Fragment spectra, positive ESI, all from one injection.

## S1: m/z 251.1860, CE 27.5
**weak** 83.0863 [C6H11+] 86.0970 95.0498 [C6H7O+] 95.0862 [C7H11+] 121.1016 [C9H13+] 133.0862 [C6H13O3+] 149.1176 [C7H17O3+]
**medium** 98.9848 117.0915 [C6H13O2+] 153.0703 233.0368
**strong** 59.0500 [C3H7O+] 89.0604 [C4H9O2+] 101.0967 [C6H13O+]
Interpretation: C12H27O5+; most likely C12H26O5 as [M+H]+. No structure assigned. Confidence 0.97. RT 2.7 min.

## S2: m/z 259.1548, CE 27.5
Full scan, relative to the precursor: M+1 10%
**weak** 57.0708 [C4H9+] 175.0158 185.0813 189.0762 259.1523 [C13H23O5+ precursor]
**strong** 129.0187 [C5H5O4+]
Interpretation: C13H23O5+; most likely C13H22O5 as [M+H]+. No structure assigned. Likely class: Keto acids and derivatives. Confidence 0.97. RT 2.7 min.
Possible structures for C13H22O5 [M+H]+ (probability): bis(2-methylpropyl) 3-oxopentanedioate, CC(C)COC(=O)CC(=O)CC(=O)OCC(C)C, p=9%; dibutyl 3-oxopentanedioate, CCCCOC(=O)CC(=O)CC(=O)OCCCC, p=8%; dibutyl 2-acetylpropanedioate, CCCCOC(=O)C(C(C)=O)C(=O)OCCCC, p=6%; bis(2-methylpropyl) 2-acetylpropanedioate, CC(=O)C(C(=O)OCC(C)C)C(=O)OCC(C)C, p=5%; not listed, p=72%

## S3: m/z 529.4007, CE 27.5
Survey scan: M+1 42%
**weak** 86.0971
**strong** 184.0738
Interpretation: Not annotated. RT 3.0 min.

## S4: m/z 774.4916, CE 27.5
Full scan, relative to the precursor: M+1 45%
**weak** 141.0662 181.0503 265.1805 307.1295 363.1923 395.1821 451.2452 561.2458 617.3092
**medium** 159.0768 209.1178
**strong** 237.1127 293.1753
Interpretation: No annotation. RT 2.8 min.

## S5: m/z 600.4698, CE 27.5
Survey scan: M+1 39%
**weak** 57.0708 [C4H9+] 69.0707 [C5H9+] 71.0863 [C5H11+] 85.1019 [C6H13+] 87.0448 [C4H7O2+] 107.0709 [C4H11O3+] 121.1228 131.0706 [C6H11O3+] 313.2747
**medium** 65.9114 149.1176 177.1127 [C8H17O4+]
**strong** 89.0604 [C4H9O2+] 133.0863 [C6H13O3+]
Interpretation: C30H62O10, [M+NH4]+: Polidocanol or an isomer (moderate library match). CCCCCCCCCCCCOCCOCCOCCOCCOCCOCCOCCOCCOCCO The spectrum does not place double bonds or branches. Compound class: Organooxygen compounds. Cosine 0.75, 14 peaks. RT 2.7 min.

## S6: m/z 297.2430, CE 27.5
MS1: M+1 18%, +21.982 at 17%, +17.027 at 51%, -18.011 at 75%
**strong** 57.0708 [C4H9+] 69.0707 [C5H9+] 81.0706 [C6H9+] 83.0863 [C6H11+] 95.0862 [C7H11+] 96.9642 109.1017 [C8H13+] 121.1017 [C9H13+] 123.1174 [C9H15+] 135.1172 [C10H15+] 153.1280 [C10H17O+] 183.1386 [C11H19O2+] 279.2323 [C18H31O2+] 297.2410 [C18H33O3+ precursor]
Interpretation: Ion formula C18H33O3+; adduct and structure open. Confidence 1.00. RT 2.6 min.

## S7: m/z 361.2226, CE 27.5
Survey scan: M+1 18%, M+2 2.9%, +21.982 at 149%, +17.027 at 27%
**weak** 57.0708 [C4H9+] 157.0135 [C6H5O5+] 189.0761 245.1389
**strong** 129.0187 [C5H5O4+] 185.0813 [C9H13O4+]
Interpretation: Neutral formula C18H32O7 ([M+H]+); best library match Tributyl citrate, SMILES CCCCOC(=O)CC(O)(CC(=O)OCCCC)C(=O)OCCCC. (Carboxylic acids and derivatives). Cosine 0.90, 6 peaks. RT 2.9 min.

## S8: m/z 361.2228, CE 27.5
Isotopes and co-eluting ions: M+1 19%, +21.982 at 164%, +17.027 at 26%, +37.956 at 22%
**weak** 57.0708 [C4H9+] 139.0030 157.0135 [C6H5O5+] 189.0761 245.1389
**strong** 129.0186 [C5H5O4+] 185.0813 [C9H13O4+]
Interpretation: [M+H]+, C18H32O7, CCCCOC(=O)CC(O)(CC(=O)OCCCC)C(=O)OCCCC, Tributyl citrate [level 2]. Class: Organic acids and derivatives / Carboxylic acids and derivatives. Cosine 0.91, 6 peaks. RT 2.5 min.

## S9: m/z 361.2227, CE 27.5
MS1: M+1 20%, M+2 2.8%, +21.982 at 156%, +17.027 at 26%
**weak** 57.0708 [C4H9+] 157.0135 [C6H5O5+] 189.0761 245.1388
**medium** 185.0813 [C9H13O4+]
**strong** 129.0186 [C5H5O4+]
Interpretation: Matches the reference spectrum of Tributyl citrate. Formula C18H32O7, ion [M+H]+, structure CCCCOC(=O)CC(O)(CC(=O)OCCCC)C(=O)OCCCC. (Carboxylic acids and derivatives). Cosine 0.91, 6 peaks. RT 2.7 min.

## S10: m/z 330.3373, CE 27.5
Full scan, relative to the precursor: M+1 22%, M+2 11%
**weak** 57.0707 [C4H9+] 70.0659 71.0863 [C5H11+] 88.0764 96.9635 98.9848 102.0920 106.0869 312.3264 [C20H42NO+]
**strong** 330.3373 [C20H44NO2+ precursor]
Interpretation: Ion formula C20H44NO2+; adduct and structure open. Confidence 1.00. RT 2.8 min.

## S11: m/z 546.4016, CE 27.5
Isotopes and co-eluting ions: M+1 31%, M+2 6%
**medium** 57.0708 [C4H9+] 85.1019 [C6H13+] 87.0449 [C4H7O2+] 149.0965 [C10H13O+] 149.1178 [C7H17O3+] 177.1124 247.2064 [C17H27O+] 291.2326 [C19H31O2+] 485.2061
**strong** 71.0864 [C5H11+] 89.0604 121.0653 [C8H9O+] 133.0863 165.0916 [C10H13O2+]
Interpretation: C29H56NO8+; most likely C29H52O8 as [M+NH4]+. No structure assigned. Likely class: Phenol ethers. Confidence 0.96. RT 2.5 min.
Possible structures for C29H52O8 [M+NH4]+ (probability): CCCCCCCCCc1ccc(OCCOCCOCCOCCOCCOCCOCCO)cc1, p=49%; CCCCCCC(C)(C)c1ccc(OCCOCCOCCOCCOCCOCCOCCO)cc1, p=6%; CCC(C)CCC(CC)c1ccc(OCCOCCOCCOCCOCCOCCOCCO)cc1, p=5%; CC(C)CCCCCCc1ccc(OCCOCCOCCOCCOCCOCCOCCO)cc1, p=3%; not listed, p=37%

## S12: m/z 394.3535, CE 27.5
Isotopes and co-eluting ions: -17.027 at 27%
**medium** 80.9486 85.1018 [C6H13+] 96.9641 107.0709 [C4H11O3+] 149.1175 [C7H17O3+] 164.9212 177.1128 227.2010 251.0474
**strong** 57.0707 [C4H9+] 71.0864 [C5H11+] 89.0604 133.0861 195.1232 [C8H19O5+]
Interpretation: C21H48NO5+; most likely C21H44O5 as [M+NH4]+. No structure assigned. Likely class: Organooxygen compounds. Confidence 0.94. RT 2.9 min.
Possible structures for C21H44O5 [M+NH4]+ (probability): 2-[2-[2-(2-tridecoxyethoxy)ethoxy]ethoxy]ethanol, CCCCCCCCCCCCCOCCOCCOCCOCCO, p=30%; 2-[2-[2-[2-(11-methyldodecoxy)ethoxy]ethoxy]ethoxy]ethanol, CC(C)CCCCCCCCCCOCCOCCOCCOCCO, p=5%; not listed, p=65%

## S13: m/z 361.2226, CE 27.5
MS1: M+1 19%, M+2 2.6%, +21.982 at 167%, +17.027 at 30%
**weak** 57.0707 [C4H9+] 147.0291 157.0135 [C6H5O5+] 189.0761 245.1388
**strong** 129.0186 [C5H5O4+] 185.0813 [C9H13O4+]
Interpretation: Level 2: Tributyl citrate | C18H32O7 | [M+H]+ | CCCCOC(=O)CC(O)(CC(=O)OCCCC)C(=O)OCCCC. Class: Carboxylic acids and derivatives. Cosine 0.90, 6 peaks. RT 3.0 min.

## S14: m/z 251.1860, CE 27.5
**weak** 81.0707 [C6H9+] 83.0863 [C6H11+] 86.0973 95.0862 [C7H11+]
**medium** 57.0708 [C4H9+] 65.9233 95.0498 [C6H7O+] 98.9848 117.0915 [C6H13O2+] 153.0704 233.0369
**strong** 59.0501 [C3H7O+] 89.0604 [C4H9O2+] 101.0968 [C6H13O+]
Interpretation: C12H27O5+; most likely C12H26O5 as [M+H]+. No structure assigned. Confidence 0.97. RT 2.6 min.

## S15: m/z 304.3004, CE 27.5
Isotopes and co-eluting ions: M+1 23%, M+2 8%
**weak** 58.0661 [C3H8N+] 59.0500 82.9456 87.0535 90.9774 96.9642 111.1173 [C8H15+] 150.0916 182.1180 257.3057 263.7041
**medium** 91.0549 [C7H7+] 212.2376 [C14H30N+]
**strong** 304.3005 [C21H38N+ precursor]
Interpretation: [M]+ of C21H38N: Benzododecinium, CCCCCCCCCCCC[N+](C)(C)Cc1ccccc1, or an isomer much like it. Likely class: Benzene and substituted derivatives. Confidence 0.98. RT 3.0 min.
Possible structures for C21H38N [M]+ (probability): Benzododecinium, CCCCCCCCCCCC[N+](C)(C)Cc1ccccc1, p=98%; not listed, p=2%

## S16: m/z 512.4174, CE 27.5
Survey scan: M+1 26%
**weak** 69.0707 71.0864 [C5H11+] 87.0447 [C4H7O2+] 87.0812 [C5H11O+] 107.0709 [C4H11O3+] 121.1227 195.1229 239.1493 283.1755 327.2019 [C14H31O8+]
**medium** 149.1176 [C7H17O3+] 177.1126 [C8H17O4+]
**strong** 89.0604 [C4H9O2+] 133.0863 [C6H13O3+]
Interpretation: C26H58NO8+; most likely C26H54O8 as [M+NH4]+. No structure assigned. Likely class: Organooxygen compounds. Confidence 0.95. RT 2.7 min.
Possible structures for C26H54O8 [M+NH4]+ (probability): Dodecylheptaglycol, CCCCCCCCCCCCOCCOCCOCCOCCOCCOCCOCCO, p=17%; CCCCCCCCCCC(C)OCCOCCOCCOCCOCCOCCOCCO (in silico), p=4%; not listed, p=79%

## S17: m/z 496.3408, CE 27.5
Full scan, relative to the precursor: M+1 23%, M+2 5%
**weak** 86.0972 [C5H12N+] 89.0604 104.1076 133.0863
**strong** 184.0739 [C5H15NO4P+]
Interpretation: Fragments are those of a lysophosphatidylcholine. Mass fits LPC 16:0, C24H50NO7P, as [M+H]+. Branching and the place of the chain on the backbone are not determined. RT 3.0 min.

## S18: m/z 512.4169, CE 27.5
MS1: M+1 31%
**weak** 57.0707 [C4H9+] 65.9307 71.0863 [C5H11+] 85.1019 [C6H13+] 96.9649 107.0708 [C4H11O3+] 121.1227 164.9207 283.1762 [C12H27O7+]
**medium** 149.1177 177.1125 [C8H17O4+] 327.2018 [C14H31O8+]
**strong** 89.0604 [C4H9O2+] 133.0863 [C6H13O3+]
Interpretation: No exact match. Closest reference: Polidocanol, CCCCCCCCCCCCOCCOCCOCCOCCOCCOCCOCCOCCOCCO ([M+NH4]+ 600.4681), shifted by -88.0524 (-C4H8O2). Likely C26H54O8, observed as [M+NH4]+. The formula is firmer than the structure. RT 2.9 min.

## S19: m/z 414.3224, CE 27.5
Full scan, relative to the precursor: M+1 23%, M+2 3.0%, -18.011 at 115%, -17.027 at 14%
**medium** 57.0708 [C4H9+] 80.9486 85.1019 [C6H13+] 90.9775 96.9626 209.1184 [C12H17O3+] 220.9352 291.2318
**strong** 71.0863 [C5H11+] 89.0604 121.0653 [C8H9O+] 133.0862 165.0915 [C10H13O2+] 271.1549 [C14H23O5+]
Interpretation: C23H44NO5+; most likely C23H40O5 as [M+NH4]+. No structure assigned. Confidence 0.94. RT 2.7 min.
Possible structures for C23H40O5 [M+NH4]+ (probability): CCCCCCC(C)(C)c1ccc(OCCOCCOCCOCCO)cc1, p=30%; nonoxynol 4, CCCCCCCCCc1ccc(OCCOCCOCCOCCO)cc1, p=19%; not listed, p=51%

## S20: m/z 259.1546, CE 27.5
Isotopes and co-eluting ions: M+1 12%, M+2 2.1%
**weak** 57.0708 [C4H9+] 185.0812 189.0761 203.1071 259.1525 [C13H23O5+ precursor]
**strong** 129.0187 [C5H5O4+]
Interpretation: C13H23O5+; most likely C13H22O5 as [M+H]+. No structure assigned. Likely class: Keto acids and derivatives. Confidence 0.97. RT 2.9 min.
Possible structures for C13H22O5 [M+H]+ (probability): bis(2-methylpropyl) 3-oxopentanedioate, CC(C)COC(=O)CC(=O)CC(=O)OCC(C)C, p=9%; dibutyl 3-oxopentanedioate, CCCCOC(=O)CC(=O)CC(=O)OCCCC, p=8%; dibutyl 2-acetylpropanedioate, CCCCOC(=O)C(C(C)=O)C(=O)OCCCC, p=6%; bis(2-methylpropyl) 2-acetylpropanedioate, CC(=O)C(C(=O)OCC(C)C)C(=O)OCC(C)C, p=5%; not listed, p=72%

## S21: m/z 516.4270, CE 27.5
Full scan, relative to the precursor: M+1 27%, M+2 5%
**weak** 89.0604
**medium** 71.0863 [C5H11+] 81.0707 [C6H9+] 85.1019 [C6H13+] 95.0862 [C7H11+] 96.9644 109.1017 [C8H13+] 145.1227 [C8H17O2+] 155.1435 [C10H19O+] 294.8791
**strong** 57.0708 [C4H9+] 127.1122 [C8H15O+] 327.2536 [C19H35O4+] 355.2850 [C21H39O4+]
Interpretation: C29H58NO6+; most likely C29H54O6 as [M+NH4]+. No structure assigned. Likely class: Glycerolipids. Confidence 0.97. RT 3.0 min.

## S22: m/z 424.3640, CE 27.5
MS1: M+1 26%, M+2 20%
**weak** 57.0708 [C4H9+] 69.0707 [C5H9+] 71.0864 [C5H11+] 85.1019 [C6H13+] 107.0708 [C4H11O3+] 151.0968 [C6H15O4+] 195.1231 [C8H19O5+]
**medium** 90.9773 149.1177 [C7H17O3+] 177.1125 220.9350 239.1495 [C10H23O6+]
**strong** 89.0604 133.0863
Interpretation: [M+NH4]+ of C22H46O6: Laureth-5, CCCCCCCCCCCCOCCOCCOCCOCCOCCO, or an isomer much like it. Likely class: Organooxygen compounds. Confidence 0.92. RT 3.0 min.
Possible structures for C22H46O6 [M+NH4]+ (probability): Laureth-5, CCCCCCCCCCCCOCCOCCOCCOCCOCCO, p=31%; CCCCCCCCCCC(C)OCCOCCOCCOCCOCCO, p=11%; not listed, p=58%

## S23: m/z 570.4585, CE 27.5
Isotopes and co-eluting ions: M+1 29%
**weak** 104.1075 107.0708 [C4H11O3+]
**medium** 57.0708 [C4H9+] 71.0864 [C5H11+] 85.1020 [C6H13+] 87.0447 [C4H7O2+] 96.9627 149.1172 [C7H17O3+] 164.9208 177.1126 [C8H17O4+] 184.0742 [C9H12O4+•] 553.2139
**strong** 89.0604 [C4H9O2+] 133.0863 [C6H13O3+]
Interpretation: C29H64NO9+; most likely C29H60O9 as [M+NH4]+. No structure assigned. Likely class: Organooxygen compounds. Confidence 0.90. RT 2.8 min.
Possible structures for C29H60O9 [M+NH4]+ (probability): CCCCCCCCCCCCCOCCOCCOCCOCCOCCOCCOCCOCCO, p=12%; CCCCCCCCCCCC(C)OCCOCCOCCOCCOCCOCCOCCOCCO, p=10%; CCCCCCCCCCOCCOCCOCCOCCOCCOCCOCCOCCOC(C)C, p=5%; CC(C)CCCCCCCCCCOCCOCCOCCOCCOCCOCCOCCOCCO, p=3%; not listed, p=70%

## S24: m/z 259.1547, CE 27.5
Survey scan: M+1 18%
**weak** 57.0708 [C4H9+] 65.9096 185.0812 [C9H13O4+] 189.0761 [C8H13O5+] 259.1524 [C13H23O5+ precursor]
**strong** 129.0186 [C5H5O4+]
Interpretation: C13H23O5+; most likely C13H22O5 as [M+H]+. No structure assigned. Likely class: Keto acids and derivatives. Confidence 0.97. RT 2.5 min.
Possible structures for C13H22O5 [M+H]+ (probability): bis(2-methylpropyl) 3-oxopentanedioate, CC(C)COC(=O)CC(=O)CC(=O)OCC(C)C, p=9%; dibutyl 3-oxopentanedioate, CCCCOC(=O)CC(=O)CC(=O)OCCCC, p=8%; dibutyl 2-acetylpropanedioate, CCCCOC(=O)C(C(C)=O)C(=O)OCCCC, p=6%; bis(2-methylpropyl) 2-acetylpropanedioate, CC(=O)C(C(=O)OCC(C)C)C(=O)OCC(C)C, p=5%; not listed, p=72%

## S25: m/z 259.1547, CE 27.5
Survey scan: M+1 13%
**weak** 57.0708 [C4H9+] 185.0812 189.0762 203.1070 259.1525 [C13H23O5+ precursor]
**strong** 129.0187 [C5H5O4+]
Interpretation: C13H23O5+; most likely C13H22O5 as [M+H]+. No structure assigned. Likely class: Keto acids and derivatives. Confidence 0.97. RT 3.1 min.
Possible structures for C13H22O5 [M+H]+ (probability): bis(2-methylpropyl) 3-oxopentanedioate, CC(C)COC(=O)CC(=O)CC(=O)OCC(C)C, p=9%; dibutyl 3-oxopentanedioate, CCCCOC(=O)CC(=O)CC(=O)OCCCC, p=8%; dibutyl 2-acetylpropanedioate, CCCCOC(=O)C(C(C)=O)C(=O)OCCCC, p=6%; bis(2-methylpropyl) 2-acetylpropanedioate, CC(=O)C(C(=O)OCC(C)C)C(=O)OCC(C)C, p=5%; not listed, p=72%

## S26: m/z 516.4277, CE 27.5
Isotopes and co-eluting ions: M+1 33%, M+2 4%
**weak** 85.1020 [C6H13+] 90.9774 109.1018 [C8H13+]
**medium** 66.0792 67.0551 [C5H7+] 71.0864 [C5H11+] 81.0707 [C6H9+] 95.0862 [C7H11+] 145.1229 [C8H17O2+] 155.1434 [C10H19O+]
**strong** 57.0708 [C4H9+] 127.1123 [C8H15O+] 327.2540 [C19H35O4+] 355.2852 [C21H39O4+]
Interpretation: C29H58NO6+; most likely C29H54O6 as [M+NH4]+. No structure assigned. Likely class: Glycerolipids. Confidence 0.98. RT 2.6 min.

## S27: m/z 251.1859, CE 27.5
**weak** 57.0344 [C3H5O+] 95.0862 [C7H11+] 96.9639 133.0863 [C6H13O3+] 149.1174 [C7H17O3+] 233.0369
**medium** 57.0708 [C4H9+] 89.0604 [C4H9O2+] 95.0498 [C6H7O+] 98.9848 101.0967 [C6H13O+] 117.0915 [C6H13O2+] 153.0703
**strong** 59.0501 [C3H7O+]
Interpretation: C12H27O5+; most likely C12H26O5 as [M+H]+. No structure assigned. Confidence 0.97. RT 3.1 min.

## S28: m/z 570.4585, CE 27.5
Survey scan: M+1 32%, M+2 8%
**weak** 69.0707 [C5H9+] 96.9651 107.0708 [C4H11O3+] 131.0707 [C6H11O3+] 372.1673
**medium** 57.0708 [C4H9+] 71.0864 [C5H11+] 85.1019 [C6H13+] 87.0446 [C4H7O2+] 149.1176 [C7H17O3+] 164.9210 177.1126 [C8H17O4+]
**strong** 89.0604 [C4H9O2+] 133.0863 [C6H13O3+]
Interpretation: C29H64NO9+; most likely C29H60O9 as [M+NH4]+. No structure assigned. Likely class: Organooxygen compounds. Confidence 0.91. RT 3.0 min.
Possible structures for C29H60O9 [M+NH4]+ (probability): CCCCCCCCCCCCCOCCOCCOCCOCCOCCOCCOCCOCCO, p=12%; CCCCCCCCCCCC(C)OCCOCCOCCOCCOCCOCCOCCOCCO, p=10%; CCCCCCCCCCOCCOCCOCCOCCOCCOCCOCCOCCOC(C)C, p=5%; CC(C)CCCCCCCCCCOCCOCCOCCOCCOCCOCCOCCOCCO, p=3%; not listed, p=70%

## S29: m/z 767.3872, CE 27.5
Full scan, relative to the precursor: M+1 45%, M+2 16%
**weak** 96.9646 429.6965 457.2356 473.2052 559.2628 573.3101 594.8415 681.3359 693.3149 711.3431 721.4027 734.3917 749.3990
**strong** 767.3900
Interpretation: No confident match or formula. RT 2.8 min.

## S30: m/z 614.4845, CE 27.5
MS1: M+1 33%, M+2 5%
**weak** 69.0707 [C5H9+] 73.0655 [C4H9O+] 87.0810 [C5H11O+] 107.0708 [C4H11O3+]
**medium** 57.0708 [C4H9+] 65.8816 71.0863 [C5H11+] 85.1018 [C6H13+] 87.0447 [C4H7O2+] 96.9624 149.1176 [C7H17O3+] 177.1127 [C8H17O4+]
**strong** 89.0604 [C4H9O2+] 133.0863 [C6H13O3+]
Interpretation: C31H68NO10+; most likely C31H64O10 as [M+NH4]+. No structure assigned. Likely class: Organooxygen compounds. Confidence 0.95. RT 2.9 min.
Possible structures for C31H64O10 [M+NH4]+ (probability): CCCCCCCCCCCCCOCCOCCOCCOCCOCCOCCOCCOCCOCCO, p=45%; CC(C)CCCCCCCCCCOCCOCCOCCOCCOCCOCCOCCOCCOCCO, p=7%; CCCCCCCCCCCOCC(C)OCC(C)OCCOCCOCCOCCOCCOCCOCCO, p=5%; CCCCCCCCCCOCCOCCOCCOCCOCCOCCOCCOCCOCCOC(C)C, p=5%; CCCCCCCCCCCCOCC(C)OCCOCCOCCOCCOCCOCCOCCOCCO (in silico), p=3%; not listed, p=35%

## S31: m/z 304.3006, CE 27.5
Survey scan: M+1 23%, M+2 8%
**weak** 58.0660 [C3H8N+] 80.9486 90.9773 92.9015 94.0182 96.9620 96.9653 111.1173 [C8H15+] 155.8030 164.9207 182.1179
**medium** 91.0549 [C7H7+] 212.2377 [C14H30N+]
**strong** 304.3004 [C21H38N+ precursor]
Interpretation: [M]+ of C21H38N: Benzododecinium, CCCCCCCCCCCC[N+](C)(C)Cc1ccccc1, or an isomer much like it. Likely class: Benzene and substituted derivatives. Confidence 0.97. RT 2.6 min.
Possible structures for C21H38N [M]+ (probability): Benzododecinium, CCCCCCCCCCCC[N+](C)(C)Cc1ccccc1, p=97%; not listed, p=3%

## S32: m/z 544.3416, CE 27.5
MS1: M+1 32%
**weak** 57.0707 [C4H9+] 71.0863 [C5H11+] 95.0863 [C7H11+] 96.9624 96.9658 105.0704 [C8H9+] 127.1120 [C8H15O+] 155.1435 [C10H19O+] 383.3164 [C23H43O4+] 526.3311 [C28H49NO6P+]
**medium** 86.0971 [C5H12N+] 355.2849 [C21H39O4+]
**strong** 104.1076 [C5H14NO+] 184.0738 [C5H15NO4P+]
Interpretation: [M+H]+ of LPC 20:4, C28H50NO7P (rule-based lipid annotation). RT 2.6 min.

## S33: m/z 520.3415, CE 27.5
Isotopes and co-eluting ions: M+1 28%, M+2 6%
**weak** 60.0817 86.0972 [C5H12N+] 89.0605 96.9648 125.0002 502.3314 [C26H49NO6P+] 520.3413 [C26H51NO7P+ precursor]
**strong** 104.1076 [C5H14NO+] 184.0739 [C5H15NO4P+]
Interpretation: lysophosphatidylcholine; LPC 18:2; C26H50NO7P; [M+H]+. RT 2.6 min.

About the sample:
Sample origin: Homo sapiens
MS platform: Thermo Q Exactive Orbitrap
Run details: clinical group: healthy; material: adipose tissue; extract: acetonitrile phase (polar lipids); sample source: Abdominal WAT; chromatography: Reversed phase; Thermo Accucore C18 (150 x 2.1mm,2.6um); extraction phase: ACN
Dataset: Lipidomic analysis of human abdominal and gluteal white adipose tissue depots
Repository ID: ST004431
